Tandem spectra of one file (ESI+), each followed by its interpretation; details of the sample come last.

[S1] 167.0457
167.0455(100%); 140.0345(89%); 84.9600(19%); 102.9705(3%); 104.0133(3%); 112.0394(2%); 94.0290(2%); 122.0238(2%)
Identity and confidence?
Likely formula C7H6N2O3 ([M+H]+, ion C7H7N2O3+). Likely class: Pyridines and derivatives. Estimated probability 1.00. Retention time: 39 s.
Ranked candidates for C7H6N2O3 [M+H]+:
6-carbamoylpyridine-2-carboxylic acid, NC(=O)c1cccc(C(=O)O)n1 12%
2-carbamoylpyridine-4-carboxylic acid, NC(=O)c1cc(C(=O)O)ccn1 8%
not listed 80%

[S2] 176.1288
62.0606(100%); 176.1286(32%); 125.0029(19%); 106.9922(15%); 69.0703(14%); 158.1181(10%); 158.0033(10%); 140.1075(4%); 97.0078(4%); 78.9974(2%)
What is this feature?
Assigned ions: 69.0703 C5H9+, 62.0606 C2H8NO+. Likely formula C8H17NO3 ([M+H]+, ion C8H18NO3+). Likely class: Organonitrogen compounds. Estimated probability 0.97. Retention time: 53 s.

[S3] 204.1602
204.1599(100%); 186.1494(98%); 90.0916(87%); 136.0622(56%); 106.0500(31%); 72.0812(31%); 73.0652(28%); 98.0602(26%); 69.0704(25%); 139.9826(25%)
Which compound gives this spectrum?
Fragment formulas: 186.1494 C10H20NO2+, 90.0916 C4H12NO+. Likely formula C10H21NO3 ([M+H]+, ion C10H22NO3+). Estimated probability 0.99. Retention time: 94 s.
Ranked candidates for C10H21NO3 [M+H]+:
6-hydroxy-N-(4-hydroxybutyl)hexanamide, O=C(CCCCCO)NCCCCO 18%
not listed 82%

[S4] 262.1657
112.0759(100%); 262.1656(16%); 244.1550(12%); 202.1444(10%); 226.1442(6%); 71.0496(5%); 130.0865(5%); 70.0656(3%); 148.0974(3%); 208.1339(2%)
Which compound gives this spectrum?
Fragment formulas: 244.1550 C12H22NO4+, 112.0759 C6H10NO+. Likely formula C12H23NO5 ([M+H]+, ion C12H24NO5+). Estimated probability 0.93. Retention time: 108 s.

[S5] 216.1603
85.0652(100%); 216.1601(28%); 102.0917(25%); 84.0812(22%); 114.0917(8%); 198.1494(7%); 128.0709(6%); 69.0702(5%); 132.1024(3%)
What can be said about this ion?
Fragment formulas: 198.1494 C11H20NO2+, 128.0709 C6H10NO2+, 114.0917 C6H12NO+, 102.0917 C5H12NO+, 85.0652 C5H9O+, 84.0812 C5H10N+. Likely formula C11H21NO3 ([M+H]+, ion C11H22NO3+). Estimated probability 0.98. Retention time: 181 s.

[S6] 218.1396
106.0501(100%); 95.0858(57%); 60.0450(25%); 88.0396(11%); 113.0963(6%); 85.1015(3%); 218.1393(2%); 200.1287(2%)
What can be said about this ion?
Fragment formulas: 106.0501 C3H8NO3+, 95.0858 C7H11+, 60.0450 C2H6NO+. Composition C10H20NO4+; not identified further. Likely class: Carboxylic acids and derivatives. Estimated probability 1.00. Retention time: 211 s.

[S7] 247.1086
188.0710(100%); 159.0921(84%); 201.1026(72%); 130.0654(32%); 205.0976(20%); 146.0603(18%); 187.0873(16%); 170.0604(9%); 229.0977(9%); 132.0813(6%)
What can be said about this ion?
Neutral losses: CH2O2 (formic acid (or H2O + CO)) to 201.1026. Diagnostic: 159.0921 tryptophan immonium. Level 2: N-Acetyltryptophan | C13H14N2O3 | [M+H]+ | OC(=O)C(Cc1c[nH]c2ccccc12)N=C(C)O. Class: Carboxylic acids and derivatives. Retention time: 216 s.

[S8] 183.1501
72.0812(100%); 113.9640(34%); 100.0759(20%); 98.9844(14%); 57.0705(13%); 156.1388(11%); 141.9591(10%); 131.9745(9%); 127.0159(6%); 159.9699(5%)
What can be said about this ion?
Fragments: 156.1388 C9H18NO+, 100.0759 C5H10NO+, 72.0812 C4H10N+, 57.0705 C4H9+. Likely formula C10H18N2O ([M+H]+, ion C10H19N2O+). Estimated probability 0.94. Retention time: 235 s.

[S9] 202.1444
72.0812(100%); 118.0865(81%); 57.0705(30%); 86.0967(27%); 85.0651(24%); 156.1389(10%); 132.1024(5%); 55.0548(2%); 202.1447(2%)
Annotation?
Main product ions: 156.1389 C9H18NO+, 118.0865 C5H12NO2+, 86.0967 C5H12N+, 85.0651 C5H9O+, 72.0812 C4H10N+, 57.0705 C4H9+. Likely formula C10H19NO3 ([M+H]+, ion C10H20NO3+). Likely class: Carboxylic acids and derivatives. Estimated probability 0.97. Retention time: 242 s.

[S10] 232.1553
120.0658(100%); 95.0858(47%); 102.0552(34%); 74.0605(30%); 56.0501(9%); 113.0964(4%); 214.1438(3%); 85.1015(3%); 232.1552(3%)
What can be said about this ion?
Fragments: 120.0658 C4H10NO3+, 102.0552 C4H8NO2+, 95.0858 C7H11+, 74.0605 C3H8NO+. Composition C11H22NO4+; not identified further. Likely class: Carboxylic acids and derivatives. Estimated probability 1.00. Retention time: 259 s.

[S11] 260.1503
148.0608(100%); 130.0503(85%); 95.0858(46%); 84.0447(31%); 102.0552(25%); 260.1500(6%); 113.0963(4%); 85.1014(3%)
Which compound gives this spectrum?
Peaks explained: 148.0608 C5H10NO4+, 130.0503 C5H8NO3+, 113.0963 C7H13O+, 102.0552 C4H8NO2+, 95.0858 C7H11+, 84.0447 C4H6NO+. Likely formula C12H21NO5 ([M+H]+, ion C12H22NO5+). Likely class: Carboxylic acids and derivatives. Estimated probability 0.99. Retention time: 262 s.
Ranked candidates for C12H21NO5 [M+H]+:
CC(C)CCCC(=O)NC(CCC(=O)O)C(=O)O (in silico) 13%
Glu-C7:0, CCCCCCC(=O)NC(CCC(=O)O)C(=O)O (in silico) 4%
CCC(C)CCC(=O)NC(CCC(=O)O)C(=O)O (in silico) 3%
not listed 80%

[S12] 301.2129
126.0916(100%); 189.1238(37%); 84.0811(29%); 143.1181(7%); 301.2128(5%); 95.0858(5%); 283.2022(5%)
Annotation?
Peaks explained: 283.2022 C15H27N2O3+, 189.1238 C8H17N2O3+, 143.1181 C7H15N2O+, 126.0916 C7H12NO+, 95.0858 C7H11+, 84.0811 C5H10N+. Likely formula C15H28N2O4 ([M+H]+, ion C15H29N2O4+). Likely class: Carboxylic acids and derivatives. Estimated probability 0.92. Retention time: 290 s.
Ranked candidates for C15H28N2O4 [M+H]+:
CCCCCCC(=O)NC(CCCCNC(C)=O)C(=O)O (in silico) 9%
CCCCCCC(=O)NCCCCC(NC(C)=O)C(=O)O (in silico) 5%
not listed 86%

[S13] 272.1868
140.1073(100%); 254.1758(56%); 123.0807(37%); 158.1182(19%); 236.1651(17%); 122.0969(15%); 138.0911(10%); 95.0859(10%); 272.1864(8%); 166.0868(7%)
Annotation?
Fragment formulas: 254.1758 C14H24NO3+, 236.1651 C14H22NO2+, 158.1182 C8H16NO2+, 140.1073 C8H14NO+, 123.0807 C8H11O+, 122.0969 C8H12N+. Likely formula C14H25NO4 ([M+H]+, ion C14H26NO4+). Estimated probability 0.90. Retention time: 317 s.

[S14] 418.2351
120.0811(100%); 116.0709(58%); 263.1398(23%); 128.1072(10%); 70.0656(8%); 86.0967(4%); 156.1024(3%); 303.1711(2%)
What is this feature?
Likely formula C22H31N3O5 ([M+H]+, ion C22H32N3O5+). Estimated probability 1.00. Retention time: 331 s.
Ranked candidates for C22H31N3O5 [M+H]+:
CCC(C)C(NC(C)=O)C(=O)NC(Cc1ccccc1)C(=O)N1CCCC1C(=O)O (in silico) 11%
CC(=O)NC(CC(C)C)C(=O)NC(Cc1ccccc1)C(=O)N1CCCC1C(=O)O (in silico) 10%
not listed 79%

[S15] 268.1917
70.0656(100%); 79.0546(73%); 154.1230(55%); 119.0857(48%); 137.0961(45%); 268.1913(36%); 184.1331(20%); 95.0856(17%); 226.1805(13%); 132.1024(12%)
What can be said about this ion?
Peaks explained: 184.1331 C10H18NO2+, 154.1230 C9H16NO+, 137.0961 C9H13O+, 119.0857 C9H11+, 79.0546 C6H7+, 70.0656 C4H8N+. Composition C15H26NO3+; not identified further. Estimated probability 1.00. Retention time: 334 s.

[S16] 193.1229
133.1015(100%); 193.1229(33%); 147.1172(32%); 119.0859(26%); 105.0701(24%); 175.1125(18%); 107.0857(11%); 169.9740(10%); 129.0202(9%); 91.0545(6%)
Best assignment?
Composition C12H17O2+; not identified further. Estimated probability 1.00. Retention time: 337 s.

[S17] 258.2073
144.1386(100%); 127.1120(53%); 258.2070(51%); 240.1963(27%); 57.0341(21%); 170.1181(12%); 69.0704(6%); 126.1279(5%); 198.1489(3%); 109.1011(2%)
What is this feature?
Main product ions: 240.1963 C14H26NO2+, 144.1386 C8H18NO+, 127.1120 C8H15O+, 57.0341 C3H5O+. Likely formula C14H27NO3 ([M+H]+, ion C14H28NO3+). Estimated probability 0.98. Retention time: 339 s.

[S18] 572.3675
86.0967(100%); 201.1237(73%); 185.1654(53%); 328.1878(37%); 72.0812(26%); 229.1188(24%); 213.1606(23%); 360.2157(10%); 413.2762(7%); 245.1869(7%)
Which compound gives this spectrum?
Peaks explained: 201.1237 C9H17N2O3+, 185.1654 C10H21N2O+, 86.0967 C5H12N+. Likely formula C27H49N5O8 ([M+H]+, ion C27H50N5O8+). Estimated probability 0.99. Retention time: 343 s.

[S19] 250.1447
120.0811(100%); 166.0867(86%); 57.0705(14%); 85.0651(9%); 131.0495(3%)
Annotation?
Assigned ions: 166.0867 C9H12NO2+, 120.0811 C8H10N+, 85.0651 C5H9O+, 57.0705 C4H9+. Composition C14H20NO3+; not identified further. Estimated probability 1.00. Retention time: 346 s.

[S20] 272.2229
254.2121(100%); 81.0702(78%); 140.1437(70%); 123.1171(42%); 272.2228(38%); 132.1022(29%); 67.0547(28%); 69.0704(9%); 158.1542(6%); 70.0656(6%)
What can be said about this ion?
Main product ions: 254.2121 C15H28NO2+, 140.1437 C9H18N+, 123.1171 C9H15+, 81.0702 C6H9+. Composition C15H30NO3+; not identified further. Estimated probability 1.00. Retention time: 347 s.

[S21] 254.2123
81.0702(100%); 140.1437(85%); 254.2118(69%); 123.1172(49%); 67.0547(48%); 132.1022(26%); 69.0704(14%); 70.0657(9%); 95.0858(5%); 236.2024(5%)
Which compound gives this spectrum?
Fragments: 140.1437 C9H18N+, 132.1022 C6H14NO2+, 123.1172 C9H15+, 81.0702 C6H9+, 69.0704 C5H9+, 67.0547 C5H7+. Composition C15H28NO2+; not identified further. Estimated probability 0.98. Possibly an in-source product of S20. Retention time: 348 s.

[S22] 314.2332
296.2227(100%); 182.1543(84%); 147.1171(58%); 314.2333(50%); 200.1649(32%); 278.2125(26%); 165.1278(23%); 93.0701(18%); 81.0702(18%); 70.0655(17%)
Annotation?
Assigned ions: 296.2227 C17H30NO3+, 278.2125 C17H28NO2+, 200.1649 C11H22NO2+, 182.1543 C11H20NO+, 165.1278 C11H17O+, 147.1171 C11H15+. Composition C17H32NO4+; not identified further. Estimated probability 0.98. Retention time: 353 s.

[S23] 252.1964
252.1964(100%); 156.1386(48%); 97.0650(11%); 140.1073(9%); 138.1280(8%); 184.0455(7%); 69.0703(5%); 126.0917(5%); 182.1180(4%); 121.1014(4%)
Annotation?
Fragment formulas: 156.1386 C9H18NO+, 140.1073 C8H14NO+, 138.1280 C9H16N+, 126.0917 C7H12NO+, 97.0650 C6H9O+, 69.0703 C5H9+. Composition C15H26NO2+; not identified further. Estimated probability 1.00. Retention time: 356 s.

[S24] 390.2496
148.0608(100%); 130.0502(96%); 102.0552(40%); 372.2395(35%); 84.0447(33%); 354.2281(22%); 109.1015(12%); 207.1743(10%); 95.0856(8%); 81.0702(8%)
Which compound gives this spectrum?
Fragments: 148.0608 C5H10NO4+, 130.0502 C5H8NO3+, 102.0552 C4H8NO2+. Likely formula C19H35NO7 ([M+H]+, ion C19H36NO7+). Likely class: Carboxylic acids and derivatives. Estimated probability 0.98. Retention time: 362 s.
Ranked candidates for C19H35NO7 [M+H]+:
CC(O)CCCCCCCCCC(O)CC(=O)NC(CCC(=O)O)C(=O)O (in silico) 8%
CCCC(O)CCCCCCCC(O)CC(=O)NC(CCC(=O)O)C(=O)O (in silico) 6%
not listed 86%

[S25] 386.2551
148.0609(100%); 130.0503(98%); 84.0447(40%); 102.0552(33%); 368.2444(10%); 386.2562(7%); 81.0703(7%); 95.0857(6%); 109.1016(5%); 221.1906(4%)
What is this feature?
Peaks explained: 368.2444 C20H34NO5+, 148.0609 C5H10NO4+, 130.0503 C5H8NO3+, 102.0552 C4H8NO2+, 84.0447 C4H6NO+, 81.0703 C6H9+. Composition C20H36NO6+; not identified further. Estimated probability 0.99. Retention time: 394 s.

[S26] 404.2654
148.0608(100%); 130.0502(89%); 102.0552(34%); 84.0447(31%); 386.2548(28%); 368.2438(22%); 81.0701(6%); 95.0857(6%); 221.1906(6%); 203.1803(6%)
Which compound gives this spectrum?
Fragment formulas: 148.0608 C5H10NO4+, 130.0502 C5H8NO3+, 102.0552 C4H8NO2+. Likely formula C20H37NO7 ([M+H]+, ion C20H38NO7+). Likely class: Carboxylic acids and derivatives. Estimated probability 0.99. Retention time: 398 s.
Ranked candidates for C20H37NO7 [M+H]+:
O=C(O)CCC(NC(=O)CC(O)CCCCCCCCCCCCO)C(=O)O (in silico) 5%
CCCC(O)CCCCCCCCC(O)CC(=O)NC(CCC(=O)O)C(=O)O (in silico) 4%
2-(14,15-dihydroxypentadecanoylamino)pentanedioic acid, O=C(O)CCC(NC(=O)CCCCCCCCCCCCC(O)CO)C(=O)O 4%
not listed 87%

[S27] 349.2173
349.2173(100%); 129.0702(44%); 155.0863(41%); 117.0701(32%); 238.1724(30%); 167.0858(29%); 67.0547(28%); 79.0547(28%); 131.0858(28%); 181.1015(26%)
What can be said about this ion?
Peaks explained: 155.0863 C12H11+, 129.0702 C10H9+, 117.0701 C9H9+. Composition C24H29O2+; not identified further. Estimated probability 0.99. Retention time: 433 s.

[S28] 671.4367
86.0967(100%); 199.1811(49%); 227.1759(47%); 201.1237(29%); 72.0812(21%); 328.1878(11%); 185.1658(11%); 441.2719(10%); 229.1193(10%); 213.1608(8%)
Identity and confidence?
Assigned ions: 227.1759 C12H23N2O2+, 201.1237 C9H17N2O3+, 199.1811 C11H23N2O+, 86.0967 C5H12N+. Likely formula C32H58N6O9 ([M+H]+, ion C32H59N6O9+). Likely class: Polypeptides. Estimated probability 0.97. Retention time: 439 s.

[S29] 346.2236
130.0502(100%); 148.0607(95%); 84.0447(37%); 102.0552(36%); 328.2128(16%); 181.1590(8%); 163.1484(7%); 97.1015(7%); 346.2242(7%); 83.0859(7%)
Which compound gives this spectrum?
Fragment formulas: 148.0607 C5H10NO4+, 130.0502 C5H8NO3+, 84.0447 C4H6NO+. Likely formula C17H31NO6 ([M+H]+, ion C17H32NO6+). Likely class: Carboxylic acids and derivatives. Estimated probability 1.00. Retention time: 450 s.

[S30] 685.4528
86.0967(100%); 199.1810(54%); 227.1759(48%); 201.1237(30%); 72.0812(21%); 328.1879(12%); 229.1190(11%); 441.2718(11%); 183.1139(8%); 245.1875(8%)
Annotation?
Likely formula C33H60N6O9 ([M+H]+, ion C33H61N6O9+). Estimated probability 0.99. Retention time: 465 s.

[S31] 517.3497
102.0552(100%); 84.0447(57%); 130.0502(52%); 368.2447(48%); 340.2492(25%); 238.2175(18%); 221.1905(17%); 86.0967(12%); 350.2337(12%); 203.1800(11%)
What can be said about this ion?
Fragments: 102.0552 C4H8NO2+, 84.0447 C4H6NO+. Likely formula C26H48N2O8 ([M+H]+, ion C26H49N2O8+). Likely class: Carboxylic acids and derivatives. Estimated probability 0.96. Retention time: 467 s.

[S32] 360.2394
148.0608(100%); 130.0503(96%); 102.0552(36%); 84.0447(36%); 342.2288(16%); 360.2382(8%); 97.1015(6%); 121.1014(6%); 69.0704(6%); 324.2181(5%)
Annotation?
Assigned ions: 148.0608 C5H10NO4+, 130.0503 C5H8NO3+, 102.0552 C4H8NO2+. Likely formula C18H33NO6 ([M+H]+, ion C18H34NO6+). Estimated probability 0.99. Retention time: 486 s.
Ranked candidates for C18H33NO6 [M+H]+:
3-hydroxytridecanoyl glutamic acid, CCCCCCCCCCC(O)CC(=O)NC(CCC(=O)O)C(=O)O (in silico) 12%
not listed 88%

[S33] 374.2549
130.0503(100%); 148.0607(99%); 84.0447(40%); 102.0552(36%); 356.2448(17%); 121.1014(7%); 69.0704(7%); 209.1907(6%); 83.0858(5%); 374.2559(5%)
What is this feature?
Fragments: 148.0607 C5H10NO4+, 130.0503 C5H8NO3+, 102.0552 C4H8NO2+, 84.0447 C4H6NO+. Likely formula C19H35NO6 ([M+H]+, ion C19H36NO6+). Likely class: Carboxylic acids and derivatives. Estimated probability 1.00. Retention time: 529 s.
Ranked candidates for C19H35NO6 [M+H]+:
3-hydroxytetradecanoyl glutamic acid, CCCCCCCCCCCC(O)CC(=O)NC(CCC(=O)O)C(=O)O (in silico) 12%
not listed 88%

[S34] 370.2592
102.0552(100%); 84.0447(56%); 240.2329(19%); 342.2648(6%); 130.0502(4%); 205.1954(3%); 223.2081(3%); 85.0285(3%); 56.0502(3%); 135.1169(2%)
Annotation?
Peaks explained: 102.0552 C4H8NO2+, 84.0447 C4H6NO+. Composition C20H36NO5+; not identified further. Likely class: Carboxylic acids and derivatives. Estimated probability 1.00. Retention time: 606 s.

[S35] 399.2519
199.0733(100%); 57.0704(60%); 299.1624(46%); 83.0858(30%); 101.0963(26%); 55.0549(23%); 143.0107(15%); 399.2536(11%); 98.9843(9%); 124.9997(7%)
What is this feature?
Peaks explained: 199.0733 C6H16O5P+, 57.0704 C4H9+. Composition C18H40O7P+; not identified further. Likely class: Organic phosphoric acids and derivatives. Estimated probability 1.00. Retention time: 609 s.

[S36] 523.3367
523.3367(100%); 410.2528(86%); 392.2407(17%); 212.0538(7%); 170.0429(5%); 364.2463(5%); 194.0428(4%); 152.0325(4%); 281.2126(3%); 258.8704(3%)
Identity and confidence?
Fragments: 410.2528 C20H37NNaO6+, 392.2407 C20H35NNaO5+, 364.2463 C19H35NNaO4+, 212.0538 C7H11NNaO5+, 194.0428 C7H9NNaO4+, 170.0429 C5H9NNaO4+. Likely formula C26H48N2O7 ([M+Na]+, ion C26H48N2NaO7+). Likely class: Carboxylic acids and derivatives. Estimated probability 0.98. Retention time: 609 s.

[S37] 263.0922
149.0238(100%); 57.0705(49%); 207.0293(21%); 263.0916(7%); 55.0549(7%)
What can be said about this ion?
Main product ions: 207.0293 C10H7O5+, 149.0238 C8H5O3+, 57.0705 C4H9+, 55.0549 C4H7+. Composition C14H15O5+; not identified further. Estimated probability 0.95. Retention time: 624 s.

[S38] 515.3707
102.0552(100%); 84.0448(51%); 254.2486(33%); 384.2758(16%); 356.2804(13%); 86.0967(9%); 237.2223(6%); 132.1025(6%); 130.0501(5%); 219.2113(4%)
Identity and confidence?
Fragments: 102.0552 C4H8NO2+, 84.0448 C4H6NO+. Likely formula C27H50N2O7 ([M+H]+, ion C27H51N2O7+). Estimated probability 1.00. Retention time: 624 s.
Ranked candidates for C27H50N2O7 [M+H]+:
CCCCCCCCCCCCCC(O)CC(=O)NC(CCC(=O)O)C(=O)NC(CC(C)C)C(=O)O (in silico) 6%
CCCCCCCCCCCCCC(O)CC(=O)NC(CCC(=O)O)C(=O)NC(C(=O)O)C(C)CC (in silico) 5%
not listed 89%

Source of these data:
Source given for the study: AH 48
Instrument: Q Exactive
Study: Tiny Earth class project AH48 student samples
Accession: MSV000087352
